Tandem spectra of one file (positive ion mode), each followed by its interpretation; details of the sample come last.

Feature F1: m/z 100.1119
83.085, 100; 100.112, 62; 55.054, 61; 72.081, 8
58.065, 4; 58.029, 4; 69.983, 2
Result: Ion formula C6H14N+; adduct and structure open. Class: Organonitrogen compounds. RT = 9.5 min.
Peak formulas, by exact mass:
- m/z 55.054 C4H7+ loss of C2H7N
- m/z 58.065 C3H8N+ loss of C3H6
- m/z 72.081 C4H10N+ loss of C2H4
- m/z 83.085 C6H11+ loss of NH3
- m/z 100.112 precursor

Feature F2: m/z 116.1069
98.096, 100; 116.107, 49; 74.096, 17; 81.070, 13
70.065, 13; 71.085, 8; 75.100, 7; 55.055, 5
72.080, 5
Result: Ion formula C6H14NO+; adduct and structure open. Class: Organooxygen compounds. RT = 9.6 min.
Peak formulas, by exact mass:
- m/z 55.055 C4H7+ loss of C2H7NO
- m/z 70.065 C4H8N+ loss of C2H6O
- m/z 71.085 C5H11+ loss of CH3NO
- m/z 72.080 C4H10N+ loss of C2H4O
- m/z 74.096 C4H12N+ loss of C2H2O
- m/z 81.070 C6H9+ loss of H2O + NH3
- m/z 98.096 C6H12N+ loss of H2O
- m/z 116.107 precursor

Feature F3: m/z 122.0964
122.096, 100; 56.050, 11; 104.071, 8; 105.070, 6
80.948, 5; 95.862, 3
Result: C8H12N+; most likely C8H11N as [M+H]+. No structure assigned. RT = 9.1 min.
Peak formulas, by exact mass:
- m/z 56.050 C3H6N+ loss of C5H6
- m/z 105.070 C8H9+ loss of NH3
- m/z 122.096 precursor
Possible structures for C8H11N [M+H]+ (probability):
- tricyclo[3.2.1.02,4]oct-6-en-3-amine, NC1C2C3C=CC(C3)C12, p=0.22
- Phenethylamine, NCCc1ccccc1, p=0.06
- cyclohepta-1,3,5-trien-1-ylmethanamine, NCC1=CC=CC=CC1, p=0.05
- other, p=0.67

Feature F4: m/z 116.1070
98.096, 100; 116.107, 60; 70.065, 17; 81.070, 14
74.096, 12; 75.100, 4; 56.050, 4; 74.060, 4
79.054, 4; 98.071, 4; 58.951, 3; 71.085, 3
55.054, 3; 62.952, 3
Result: Ion formula C6H14NO+; adduct and structure open. RT = 9.3 min.
Peak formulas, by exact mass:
- m/z 56.050 C3H6N+ loss of C3H8O
- m/z 70.065 C4H8N+ loss of C2H6O
- m/z 74.060 C3H8NO+ loss of C3H6
- m/z 74.096 C4H12N+ loss of C2H2O
- m/z 81.070 C6H9+ loss of H2O + NH3
- m/z 98.096 C6H12N+ loss of H2O
- m/z 116.107 precursor

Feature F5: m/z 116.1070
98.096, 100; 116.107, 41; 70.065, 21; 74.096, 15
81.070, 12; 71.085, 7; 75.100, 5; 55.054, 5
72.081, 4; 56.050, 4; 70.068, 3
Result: Ion formula C6H14NO+; adduct and structure open. Class: Organooxygen compounds. RT = 9.4 min.
Peak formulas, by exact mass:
- m/z 55.054 C4H7+ loss of C2H7NO
- m/z 70.065 C4H8N+ loss of C2H6O
- m/z 71.085 C5H11+ loss of CH3NO
- m/z 74.096 C4H12N+ loss of C2H2O
- m/z 81.070 C6H9+ loss of H2O + NH3
- m/z 98.096 C6H12N+ loss of H2O
- m/z 116.107 precursor

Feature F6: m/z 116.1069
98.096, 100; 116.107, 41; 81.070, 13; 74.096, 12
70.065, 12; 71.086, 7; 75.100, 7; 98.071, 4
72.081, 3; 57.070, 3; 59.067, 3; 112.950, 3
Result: Ion formula C6H14NO+; adduct and structure open. Class: Organooxygen compounds. RT = 9.4 min.
Peak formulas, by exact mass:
- m/z 70.065 C4H8N+ loss of C2H6O
- m/z 71.086 C5H11+ loss of CH3NO
- m/z 74.096 C4H12N+ loss of C2H2O
- m/z 81.070 C6H9+ loss of H2O + NH3
- m/z 98.096 C6H12N+ loss of H2O
- m/z 116.107 precursor

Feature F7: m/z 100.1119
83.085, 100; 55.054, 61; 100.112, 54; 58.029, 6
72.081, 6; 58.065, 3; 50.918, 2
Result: Ion formula C6H14N+; adduct and structure open. Class: Organonitrogen compounds. RT = 9.5 min.
Peak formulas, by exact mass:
- m/z 55.054 C4H7+ loss of C2H7N
- m/z 72.081 C4H10N+ loss of C2H4
- m/z 83.085 C6H11+ loss of NH3
- m/z 100.112 precursor

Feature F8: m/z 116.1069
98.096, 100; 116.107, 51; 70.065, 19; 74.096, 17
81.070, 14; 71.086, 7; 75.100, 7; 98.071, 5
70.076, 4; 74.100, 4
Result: Ion formula C6H14NO+; adduct and structure open. Class: Organooxygen compounds. RT = 9.2 min.
Peak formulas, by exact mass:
- m/z 70.065 C4H8N+ loss of C2H6O
- m/z 71.086 C5H11+ loss of CH3NO
- m/z 74.096 C4H12N+ loss of C2H2O
- m/z 81.070 C6H9+ loss of H2O + NH3
- m/z 98.096 C6H12N+ loss of H2O
- m/z 116.107 precursor

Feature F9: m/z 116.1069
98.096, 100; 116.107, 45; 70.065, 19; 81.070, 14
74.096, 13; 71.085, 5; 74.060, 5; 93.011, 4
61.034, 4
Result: Ion formula C6H14NO+; adduct and structure open. RT = 9.5 min.
Peak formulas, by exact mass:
- m/z 70.065 C4H8N+ loss of C2H6O
- m/z 71.085 C5H11+ loss of CH3NO
- m/z 74.060 C3H8NO+ loss of C3H6
- m/z 74.096 C4H12N+ loss of C2H2O
- m/z 81.070 C6H9+ loss of H2O + NH3
- m/z 98.096 C6H12N+ loss of H2O
- m/z 116.107 precursor

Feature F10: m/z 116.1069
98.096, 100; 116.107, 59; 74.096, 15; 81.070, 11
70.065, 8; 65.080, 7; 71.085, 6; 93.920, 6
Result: Ion formula C6H14NO+; adduct and structure open. RT = 9.8 min.
Peak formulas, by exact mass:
- m/z 70.065 C4H8N+ loss of C2H6O
- m/z 71.085 C5H11+ loss of CH3NO
- m/z 74.096 C4H12N+ loss of C2H2O
- m/z 81.070 C6H9+ loss of H2O + NH3
- m/z 98.096 C6H12N+ loss of H2O
- m/z 116.107 precursor

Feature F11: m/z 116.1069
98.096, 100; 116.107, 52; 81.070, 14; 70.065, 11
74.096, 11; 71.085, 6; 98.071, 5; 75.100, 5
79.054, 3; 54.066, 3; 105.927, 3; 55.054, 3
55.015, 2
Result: Ion formula C6H14NO+; adduct and structure open. Class: Organooxygen compounds. RT = 9.3 min.
Peak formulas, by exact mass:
- m/z 70.065 C4H8N+ loss of C2H6O
- m/z 71.085 C5H11+ loss of CH3NO
- m/z 74.096 C4H12N+ loss of C2H2O
- m/z 81.070 C6H9+ loss of H2O + NH3
- m/z 98.096 C6H12N+ loss of H2O
- m/z 116.107 precursor

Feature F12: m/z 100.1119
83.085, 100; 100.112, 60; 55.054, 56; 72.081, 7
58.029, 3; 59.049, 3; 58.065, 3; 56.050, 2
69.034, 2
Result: Ion formula C6H14N+; adduct and structure open. Class: Organonitrogen compounds. RT = 9.1 min.
Peak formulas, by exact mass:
- m/z 55.054 C4H7+ loss of C2H7N
- m/z 72.081 C4H10N+ loss of C2H4
- m/z 83.085 C6H11+ loss of NH3
- m/z 100.112 precursor

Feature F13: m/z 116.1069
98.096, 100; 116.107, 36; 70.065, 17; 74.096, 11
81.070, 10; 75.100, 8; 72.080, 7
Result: Ion formula C6H14NO+; adduct and structure open. RT = 9.7 min.
Peak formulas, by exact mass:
- m/z 70.065 C4H8N+ loss of C2H6O
- m/z 72.080 C4H10N+ loss of C2H4O
- m/z 74.096 C4H12N+ loss of C2H2O
- m/z 81.070 C6H9+ loss of H2O + NH3
- m/z 98.096 C6H12N+ loss of H2O
- m/z 116.107 precursor

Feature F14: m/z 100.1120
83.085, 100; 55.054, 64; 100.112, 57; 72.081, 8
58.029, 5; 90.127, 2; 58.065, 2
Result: Ion formula C6H14N+; adduct and structure open. RT = 9.3 min.
Peak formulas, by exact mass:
- m/z 55.054 C4H7+ loss of C2H7N
- m/z 72.081 C4H10N+ loss of C2H4
- m/z 83.085 C6H11+ loss of NH3
- m/z 100.112 precursor

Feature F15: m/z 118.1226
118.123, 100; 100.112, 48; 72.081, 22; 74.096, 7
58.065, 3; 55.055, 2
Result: Best structure, with high confidence: N,N-Diethylethanolamine, CCN(CC)CCO (C6H15NO, [M+H]+). Class: Organonitrogen compounds. RT = 9.8 min.
Peak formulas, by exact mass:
- m/z 55.055 C4H7+ loss of C2H9NO
- m/z 58.065 C3H8N+ loss of C3H8O
- m/z 72.081 C4H10N+ loss of C2H6O
- m/z 74.096 C4H12N+ loss of C2H4O
- m/z 100.112 C6H14N+ loss of H2O
- m/z 118.123 precursor
Possible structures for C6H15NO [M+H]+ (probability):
- N,N-Diethylethanolamine, CCN(CC)CCO, p=0.95
- other, p=0.05

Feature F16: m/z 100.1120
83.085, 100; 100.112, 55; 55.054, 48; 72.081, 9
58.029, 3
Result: Ion formula C6H14N+; adduct and structure open. RT = 9.3 min.
Peak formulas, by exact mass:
- m/z 55.054 C4H7+ loss of C2H7N
- m/z 72.081 C4H10N+ loss of C2H4
- m/z 83.085 C6H11+ loss of NH3
- m/z 100.112 precursor

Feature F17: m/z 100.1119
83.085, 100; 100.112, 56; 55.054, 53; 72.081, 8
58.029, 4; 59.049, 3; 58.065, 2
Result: Ion formula C6H14N+; adduct and structure open. RT = 9.2 min.
Peak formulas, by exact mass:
- m/z 55.054 C4H7+ loss of C2H7N
- m/z 72.081 C4H10N+ loss of C2H4
- m/z 83.085 C6H11+ loss of NH3
- m/z 100.112 precursor

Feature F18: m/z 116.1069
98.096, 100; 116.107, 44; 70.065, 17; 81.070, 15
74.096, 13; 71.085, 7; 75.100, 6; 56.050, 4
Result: Ion formula C6H14NO+; adduct and structure open. Class: Organooxygen compounds. RT = 9.5 min.
Peak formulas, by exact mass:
- m/z 56.050 C3H6N+ loss of C3H8O
- m/z 70.065 C4H8N+ loss of C2H6O
- m/z 71.085 C5H11+ loss of CH3NO
- m/z 74.096 C4H12N+ loss of C2H2O
- m/z 81.070 C6H9+ loss of H2O + NH3
- m/z 98.096 C6H12N+ loss of H2O
- m/z 116.107 precursor

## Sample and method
Organism or sample type: Mus musculus
Acquired on: Q Exactive
Sample: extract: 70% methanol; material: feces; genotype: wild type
Title: BAAT knockout mouse metabolome
